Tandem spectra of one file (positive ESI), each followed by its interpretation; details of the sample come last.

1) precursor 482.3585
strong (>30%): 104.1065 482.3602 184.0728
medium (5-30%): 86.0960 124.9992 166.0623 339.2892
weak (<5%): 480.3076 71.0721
Lipid LPC O-16:0 (C24H52NO6P, [M+H]+), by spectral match. Class: ether lysophosphatidylcholine. tR 721 s.
Fragment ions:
  86.0960 = C5H12N+
  104.1065 = C5H14NO+
  124.9992 = C2H6O4P+
  166.0623 = C5H13NO3P+
  482.3602 = precursor

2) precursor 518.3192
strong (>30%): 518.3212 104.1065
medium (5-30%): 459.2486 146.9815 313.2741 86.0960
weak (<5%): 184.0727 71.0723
Lipid LPC 16:0 (C24H50NO7P, [M+Na]+), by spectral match. Belongs to lysophosphatidylcholine. tR 705 s.
Fragment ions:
  86.0960 = C5H12N+
  104.1065 = C5H14NO+
  146.9815 = C2H5NaO4P+
  518.3212 = precursor

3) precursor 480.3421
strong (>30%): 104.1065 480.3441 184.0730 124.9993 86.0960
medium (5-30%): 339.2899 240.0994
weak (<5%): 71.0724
Composition C24H51NO6P+; not identified further. Likely class: Glycerophospholipids. Confidence 1.00. tR 726 s.
Fragment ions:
  86.0960 = C5H12N+
  104.1065 = C5H14NO+
  124.9993 = C2H6O4P+
  240.0994 = C8H19NO5P+
  480.3441 = precursor

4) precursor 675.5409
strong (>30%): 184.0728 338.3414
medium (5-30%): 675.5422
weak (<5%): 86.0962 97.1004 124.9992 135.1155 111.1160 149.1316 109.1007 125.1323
SM 32:1;O2, C37H75N2O6P, [M+H]+; sphingomyelin by its class-specific fragments. tR 1064 s.
Fragment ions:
  86.0962 = C5H12N+
  338.3414 = C22H44NO+
  675.5422 = precursor

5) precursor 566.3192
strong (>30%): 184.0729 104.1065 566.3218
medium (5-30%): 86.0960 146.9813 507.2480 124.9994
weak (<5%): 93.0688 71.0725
Composition C28H50NNaO7P+; not identified further. Likely class: Glycerophospholipids. Confidence 0.98. tR 681 s.
Fragment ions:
  86.0960 = C5H12N+
  104.1065 = C5H14NO+
  146.9813 = C2H5NaO4P+
  566.3218 = precursor

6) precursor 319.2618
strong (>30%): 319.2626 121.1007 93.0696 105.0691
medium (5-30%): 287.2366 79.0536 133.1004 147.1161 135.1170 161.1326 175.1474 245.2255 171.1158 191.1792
Composition C21H35O2+; not identified further. Confidence 1.00. tR 1022 s.
Fragment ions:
  79.0536 = C6H7+
  93.0696 = C7H9+
  105.0691 = C8H9+
  121.1007 = C9H13+ loss of C12H22O2
  133.1004 = C10H13+ loss of C11H22O2
  135.1170 = C10H15+ loss of C11H20O2
  147.1161 = C11H15+ loss of C10H20O2
  161.1326 = C12H17+ loss of C9H18O2
  171.1158 = C13H15+ loss of C8H20O2
  175.1474 = C13H19+ loss of C8H16O2
  191.1792 = C14H23+ loss of C7H12O2
  245.2255 = C18H29+ loss of C3H6O2
  287.2366 = C20H31O+ loss of CH4O
  319.2626 = precursor

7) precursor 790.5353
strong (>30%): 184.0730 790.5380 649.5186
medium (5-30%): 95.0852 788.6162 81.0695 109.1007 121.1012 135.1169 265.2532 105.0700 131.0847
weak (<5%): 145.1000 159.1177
Composition C45H77NO8P+; not identified further. Likely class: Glycerophospholipids. Confidence 0.99. tR 1215 s.
Fragment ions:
  81.0695 = C6H9+
  95.0852 = C7H11+
  105.0700 = C8H9+
  109.1007 = C8H13+
  121.1012 = C9H13+
  131.0847 = C10H11+
  135.1169 = C10H15+
  145.1000 = C11H13+
  649.5186 = C39H72NO4P+•
  790.5380 = precursor

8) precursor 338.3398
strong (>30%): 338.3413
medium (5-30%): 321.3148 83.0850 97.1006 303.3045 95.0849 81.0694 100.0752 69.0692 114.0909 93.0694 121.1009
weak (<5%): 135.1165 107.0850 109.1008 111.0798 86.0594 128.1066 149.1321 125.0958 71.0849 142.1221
Composition C22H44NO+; not identified further. Likely class: Fatty Acyls. Confidence 1.00. tR 1065 s.
Fragment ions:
  69.0692 = C5H9+
  71.0849 = C5H11+
  81.0694 = C6H9+
  83.0850 = C6H11+
  86.0594 = C4H8NO+
  93.0694 = C7H9+
  95.0849 = C7H11+
  97.1006 = C7H13+
  100.0752 = C5H10NO+
  107.0850 = C8H11+
  109.1008 = C8H13+
  111.0798 = C7H11O+
  114.0909 = C6H12NO+
  121.1009 = C9H13+
  125.0958 = C8H13O+
  128.1066 = C7H14NO+
  135.1165 = C10H15+
  142.1221 = C8H16NO+ loss of C14H28
  149.1321 = C11H17+ loss of C11H27NO
  321.3148 = C22H41O+ loss of NH3
  338.3413 = precursor

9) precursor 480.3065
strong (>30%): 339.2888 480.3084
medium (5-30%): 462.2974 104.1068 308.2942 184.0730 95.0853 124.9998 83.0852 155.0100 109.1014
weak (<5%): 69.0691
Composition C23H47NO7P+; not identified further. Likely class: Glycerophospholipids. Confidence 1.00. tR 718 s.
Fragment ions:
  83.0852 = C6H11+
  95.0853 = C7H11+
  104.1068 = C5H14NO+
  109.1014 = C8H13+
  124.9998 = C2H6O4P+
  155.0100 = C3H8O5P+
  308.2942 = C20H38NO+ loss of C3H9O6P
  339.2888 = C21H39O3+ loss of C2H8NO4P
  462.2974 = C23H45NO6P+ loss of H2O
  480.3084 = precursor

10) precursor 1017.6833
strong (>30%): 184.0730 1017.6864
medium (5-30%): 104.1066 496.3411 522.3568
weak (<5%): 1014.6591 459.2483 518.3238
No confident match or formula. tR 711 s.

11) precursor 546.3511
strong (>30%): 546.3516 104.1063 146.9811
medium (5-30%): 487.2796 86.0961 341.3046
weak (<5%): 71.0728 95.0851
[M+Na]+ of LPC 18:0, C26H54NO7P; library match, given at the level the spectrum supports. Belongs to lysophosphatidylcholine. tR 781 s.
Fragment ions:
  86.0961 = C5H12N+
  95.0851 = C7H11+
  104.1063 = C5H14NO+
  146.9811 = C2H5NaO4P+
  341.3046 = C21H41O3+
  546.3516 = precursor

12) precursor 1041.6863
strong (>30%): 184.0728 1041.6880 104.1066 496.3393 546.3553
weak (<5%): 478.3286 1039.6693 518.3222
Unknown. tR 708 s.

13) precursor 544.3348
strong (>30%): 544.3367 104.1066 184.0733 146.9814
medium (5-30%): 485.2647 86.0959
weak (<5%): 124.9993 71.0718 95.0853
Likely formula C26H52NO7P ([M+Na]+, ion C26H52NNaO7P+). Likely class: Glycerophospholipids. Confidence 0.98. tR 724 s.
Fragment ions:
  86.0959 = C5H12N+
  104.1066 = C5H14NO+
  146.9814 = C2H5NaO4P+
  544.3367 = precursor

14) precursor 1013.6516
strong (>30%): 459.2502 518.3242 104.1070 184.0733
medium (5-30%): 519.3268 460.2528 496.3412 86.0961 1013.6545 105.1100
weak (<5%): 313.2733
Composition C48H100N2NaO14P2+; not identified further. Likely class: Glycerophospholipids. Confidence 0.99. tR 709 s.
Fragment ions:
  86.0961 = C5H12N+
  104.1070 = C5H14NO+
  518.3242 = C33H44NO4+
  1013.6545 = precursor

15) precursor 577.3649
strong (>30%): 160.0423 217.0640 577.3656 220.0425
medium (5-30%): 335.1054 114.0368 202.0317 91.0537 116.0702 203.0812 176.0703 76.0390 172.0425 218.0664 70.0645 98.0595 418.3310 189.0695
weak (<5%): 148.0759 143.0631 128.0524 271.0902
Likely formula C32H52N2O5S ([M+H]+, ion C32H53N2O5S+). Confidence 0.93. tR 1042 s.
Fragment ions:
  70.0645 = C4H8N+
  76.0390 = C2H6NO2+
  91.0537 = C7H7+
  98.0595 = C5H8NO+
  114.0368 = C5H8NS+
  116.0702 = C5H10NO2+
  160.0423 = C6H10NO2S+
  172.0425 = C7H10NO2S+
  176.0703 = C10H10NO2+
  189.0695 = C15H9+
  202.0317 = C11H8NOS+
  203.0812 = C11H11N2O2+
  220.0425 = C11H10NO2S+
  335.1054 = C16H19N2O4S+
  418.3310 = C26H44NO3+ loss of C6H9NO2S
  577.3656 = precursor
Chance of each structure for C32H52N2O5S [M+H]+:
  CCCCCCCCCCCCCCCCOC(=O)C(NC(=O)Cc1ccccc1)C1NC(C(=O)O)C(C)(C)S1 (in silico) 22%
  other 78%

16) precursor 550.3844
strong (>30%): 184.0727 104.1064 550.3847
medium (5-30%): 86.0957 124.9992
Composition C28H57NO7P+; not identified further. Likely class: Glycerophospholipids. Confidence 1.00. tR 797 s.
Fragment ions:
  86.0957 = C5H12N+
  104.1064 = C5H14NO+
  124.9992 = C2H6O4P+
  550.3847 = precursor

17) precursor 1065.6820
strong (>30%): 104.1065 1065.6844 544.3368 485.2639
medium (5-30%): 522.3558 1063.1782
[2M+Na]+ of LPC 18:1, C26H52NO7P. Another ion of the same compound would help confirm this. Confidence 0.91. tR 726 s.
Fragment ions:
  104.1065 = C5H14NO+
  1065.6844 = precursor

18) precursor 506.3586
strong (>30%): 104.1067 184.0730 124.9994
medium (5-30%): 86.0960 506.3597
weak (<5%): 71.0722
[M+H]+ of LPC O-18:2, C26H52NO6P. Confidence 0.93. tR 743 s.
Fragment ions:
  86.0960 = C5H12N+
  104.1067 = C5H14NO+
  124.9994 = C2H6O4P+
  506.3597 = precursor

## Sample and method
Species: Mus musculus
Mass spectrometer: impact II
Preparation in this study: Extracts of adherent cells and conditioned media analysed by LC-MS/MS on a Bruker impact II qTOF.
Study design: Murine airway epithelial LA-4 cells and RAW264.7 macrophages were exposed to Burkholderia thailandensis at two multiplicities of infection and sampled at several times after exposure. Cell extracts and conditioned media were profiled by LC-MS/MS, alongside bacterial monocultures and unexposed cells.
Sample: material: cells; strain: LA-4; time: 24 h post exposure; treatment: unexposed control
Study: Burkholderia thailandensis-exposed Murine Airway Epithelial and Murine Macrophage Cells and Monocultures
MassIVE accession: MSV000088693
